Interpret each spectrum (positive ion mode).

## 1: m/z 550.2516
m/z 60.0448 (11) = C2H6NO+, m/z 70.0654 (24) = C4H8N+, m/z 72.0810 (14) = C4H10N+, m/z 84.0445 (4) = C4H6NO+, m/z 84.0808 (6) = C5H10N+, m/z 86.0965 (23) = C5H12N+, m/z 110.0713 (4) = C5H8N3+, m/z 120.0809 (4) = C8H10N+, m/z 129.1025 (6) = C6H13N2O+, m/z 136.0760 (100) = C8H10NO+,
m/z 137.0794 (9), m/z 169.1336 (6) = C9H17N2O+, m/z 197.1290 (8) = C10H17N2O2+, m/z 205.0973 (5) = C11H13N2O2+, m/z 223.1076 (20) = C11H15N2O3+, m/z 225.1232 (4), m/z 239.1025 (14) = C11H15N2O4+, m/z 251.1024 (6) = C12H15N2O4+
-> C25H36N5O9+; most likely C25H35N5O9 as [M+H]+. No structure assigned. Class: Polypeptides. Confidence 0.93. It comes off at 2.6 min.
Possible structures for C25H35N5O9 [M+H]+ (probability): CC(C)CC(NC(=O)C1CCC(=O)N1)C(=O)NC(CO)C(=O)NC(Cc1ccc(O)cc1)C(=O)NCC(=O)O (in silico), p=0.12; CCC(C)C(NC(=O)C1CCC(=O)N1)C(=O)NC(CO)C(=O)NC(Cc1ccc(O)cc1)C(=O)NCC(=O)O (in silico), p=0.04; none of these, p=0.84

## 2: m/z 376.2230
m/z 70.0654 (100) = C4H8N+, m/z 71.0687 (3), m/z 72.0810 (23) = C4H10N+, m/z 86.0965 (85) = C5H12N+, m/z 120.0810 (7) = C8H10N+, m/z 129.1022 (3) = C6H13N2O+, m/z 166.0862 (8), m/z 183.1494 (73) = C10H19N2O+ (loss of C10H11NO3), m/z 184.1528 (8), m/z 185.1651 (39) = C10H21N2O+ (loss of C10H9NO3),
m/z 211.1442 (22), m/z 212.1484 (3), m/z 213.1597 (11), m/z 279.1697 (5) = C15H23N2O3+ (loss of C5H7NO), m/z 376.2229 (5) = C20H30N3O4+ precursor
-> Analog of Pro-ile (CCC(C)C(NC(=O)C1CCCN1)C(=O)O); mass difference +147.0684, +C9H9NO. So [M+H]+ of C20H29N3O4. The scaffold is a hypothesis. It comes off at 2.8 min.

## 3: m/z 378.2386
m/z 70.0654 (6) = C4H8N+, m/z 72.0810 (34) = C4H10N+, m/z 86.0965 (100) = C5H12N+, m/z 87.0998 (5), m/z 120.0809 (8) = C8H10N+, m/z 166.0863 (6) = C9H12NO2+, m/z 185.1651 (70) = C10H21N2O+ (loss of C10H11NO3), m/z 186.1685 (8), m/z 213.1599 (23) = C11H21N2O2+ (loss of C9H11NO2), m/z 214.1632 (4),
m/z 265.1546 (6) = C14H21N2O3+ (loss of C6H11NO)
-> C20H32N3O4+; most likely C20H31N3O4 as [M+H]+. No structure assigned. Class: Polypeptides. Confidence 0.99. It comes off at 2.8 min.
Possible structures for C20H31N3O4 [M+H]+ (probability): Ile-Val-Phe, CCC(C)C(N)C(=O)NC(C(=O)NC(Cc1ccccc1)C(=O)O)C(C)C, p=0.44; Leu-Val-Phe, CC(C)CC(N)C(=O)NC(C(=O)NC(Cc1ccccc1)C(=O)O)C(C)C, p=0.04; Val-Ile-Phe, CCC(C)C(NC(=O)C(N)C(C)C)C(=O)NC(Cc1ccccc1)C(=O)O, p=0.03; none of these, p=0.49

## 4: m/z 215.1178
m/z 80.0496 (2) = C5H6N+ (loss of C8H9NO), m/z 121.0762 (6) = C7H9N2+ (loss of C6H6O), m/z 122.0839 (1), m/z 139.0869 (24) = C7H11N2O+ (loss of C6H4), m/z 140.0901 (2), m/z 215.1178 (100) = C13H15N2O+ precursor
-> Composition C13H15N2O+; not identified further. Confidence 1.00. It comes off at 3.1 min.

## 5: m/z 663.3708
m/z 70.0654 (11) = C4H8N+, m/z 72.0811 (49) = C4H10N+, m/z 86.0965 (100) = C5H12N+, m/z 87.0998 (6), m/z 120.0809 (5) = C8H10N+, m/z 166.0867 (4) = C9H12NO2+, m/z 171.1130 (4), m/z 187.1077 (7) = C8H15N2O3+, m/z 199.1809 (34) = C11H23N2O+, m/z 200.1844 (5),
m/z 227.1752 (12) = C12H23N2O2+, m/z 244.1292 (4), m/z 265.1542 (4) = C14H21N2O3+, m/z 272.1241 (11) = C11H18N3O5+, m/z 286.1398 (14) = C12H20N3O5+, m/z 357.2125 (4), m/z 385.2082 (5) = C17H29N4O6+, m/z 399.2239 (6) = C18H31N4O6+
-> C32H51N6O9+; most likely C32H50N6O9 as [M+H]+. No structure assigned. Confidence 0.99. It comes off at 3.1 min.

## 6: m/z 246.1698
m/z 64.9777 (3), m/z 69.0702 (4), m/z 86.0965 (100) = C5H12N+ (loss of C7H12O4), m/z 87.0998 (5), m/z 124.0871 (16), m/z 132.1022 (30) = C6H14NO2+ (loss of C6H10O2), m/z 160.1122 (3), m/z 200.1648 (25) = C11H22NO2+ (loss of CH2O2), m/z 201.1684 (3)
-> Composition C12H24NO4+; not identified further. Class: Carboxylic acids and derivatives. Confidence 1.00. It comes off at 3.6 min.

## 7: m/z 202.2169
m/z 57.0703 (7) = C4H9+ (loss of C8H19NO), m/z 62.0193 (3), m/z 62.0604 (11) = C2H8NO+ (loss of C10H20), m/z 84.9598 (5), m/z 86.0965 (18) = C5H12N+ (loss of C7H16O), m/z 91.8887 (4), m/z 107.1016 (4), m/z 128.1435 (28) = C8H18N+ (loss of C4H10O), m/z 129.1389 (17), m/z 129.1468 (4),
m/z 184.2064 (7) = C12H26N+ (loss of H2O), m/z 186.0497 (6), m/z 202.2168 (100) = C12H28NO+ precursor
-> C12H28NO+; most likely C12H27NO as [M+H]+. No structure assigned. Confidence 0.92. It comes off at 3.7 min.

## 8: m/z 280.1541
m/z 82.9450 (8), m/z 120.0809 (100) = C8H10N+ (loss of C7H12O4), m/z 121.0844 (7), m/z 131.0491 (3), m/z 166.0864 (25) = C9H12NO2+ (loss of C6H10O2), m/z 216.9508 (3), m/z 234.1487 (11) = C14H20NO2+ (loss of CH2O2), m/z 234.9619 (4), m/z 280.1530 (4) = C15H22NO4+ precursor
-> Composition C15H22NO4+; not identified further. Class: Carboxylic acids and derivatives. Confidence 1.00. It comes off at 3.7 min.

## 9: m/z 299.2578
m/z 57.0339 (23) = C3H5O+, m/z 57.0704 (64) = C4H9+, m/z 67.0545 (9) = C5H7+, m/z 69.0702 (22) = C5H9+, m/z 71.0858 (38) = C5H11+, m/z 81.0700 (30) = C6H9+, m/z 83.0857 (20) = C6H11+, m/z 85.1013 (25) = C6H13+, m/z 89.0598 (11), m/z 91.8892 (11),
m/z 95.0855 (32) = C7H11+, m/z 96.9220 (15), m/z 97.1012 (10) = C7H13+, m/z 109.1013 (20) = C8H13+ (loss of C10H22O3), m/z 186.9122 (14), m/z 243.2315 (9) = C15H31O2+ (loss of C3H4O), m/z 254.8997 (8), m/z 299.2579 (100) = C18H35O3+ precursor
-> Composition C18H35O3+; not identified further. Class: Glycerolipids. Confidence 1.00. It comes off at 4.8 min.

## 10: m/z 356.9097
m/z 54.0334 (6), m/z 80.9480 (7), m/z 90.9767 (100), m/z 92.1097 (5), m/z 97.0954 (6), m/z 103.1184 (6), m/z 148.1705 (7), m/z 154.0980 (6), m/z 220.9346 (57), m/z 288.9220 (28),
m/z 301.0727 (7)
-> No confident match or formula. It comes off at 5.0 min.

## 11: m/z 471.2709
m/z 57.0340 (4) = C3H5O+, m/z 57.0703 (16) = C4H9+, m/z 64.9778 (4), m/z 67.0546 (4) = C5H7+, m/z 69.0702 (9) = C5H9+, m/z 71.0858 (8) = C5H11+, m/z 81.0700 (8) = C6H9+, m/z 83.0855 (8) = C6H11+, m/z 85.1014 (6) = C6H13+, m/z 95.0855 (13) = C7H11+,
m/z 97.1013 (5) = C7H13+, m/z 109.1016 (4) = C8H13+, m/z 155.0106 (4), m/z 243.2320 (4), m/z 299.2579 (100) = C18H35O3+ (loss of C3H9O6P), m/z 300.2615 (18)
-> Lipid LPG 15:0 (C21H43O9P, [M+H]+); chains and positions are not fixed. Confidence 0.92. It comes off at 5.1 min.

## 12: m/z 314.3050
m/z 57.0704 (7) = C4H9+, m/z 60.0448 (12) = C2H6NO+, m/z 64.9778 (7), m/z 81.0700 (8) = C6H9+, m/z 83.0856 (8) = C6H11+, m/z 90.9766 (13), m/z 95.0856 (9) = C7H11+, m/z 97.1012 (8) = C7H13+, m/z 109.1015 (8) = C8H13+, m/z 121.1015 (7) = C9H13+ (loss of C10H27NO2),
m/z 149.0600 (10), m/z 187.1891 (7), m/z 268.2993 (11) = C18H38N+ (loss of CH2O2), m/z 284.2947 (28) = C18H38NO+ (loss of CH2O), m/z 296.0605 (7), m/z 296.2945 (24) = C19H38NO+ (loss of H2O), m/z 299.2041 (10), m/z 314.3051 (100) = C19H40NO2+ precursor
-> Composition C19H40NO2+; not identified further. Confidence 0.93. It comes off at 5.2 min.
Possible structures for C19H39NO2 [M+H]+ (probability): N-(hydroxymethyl)octadecanamide, CCCCCCCCCCCCCCCCCC(=O)NCO, p=0.10; none of these, p=0.90

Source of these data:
Source: Prevotella bivia
Instrument: Q Exactive
Preparation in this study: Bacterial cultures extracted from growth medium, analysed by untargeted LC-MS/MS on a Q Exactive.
Treatment: no bile acids (control)
Material: bacterial culture
Strain: G000262545 | Prevotella bivia A02
Time: 72 h
Dataset: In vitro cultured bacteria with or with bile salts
Tags: Bile acids, Mono-culture
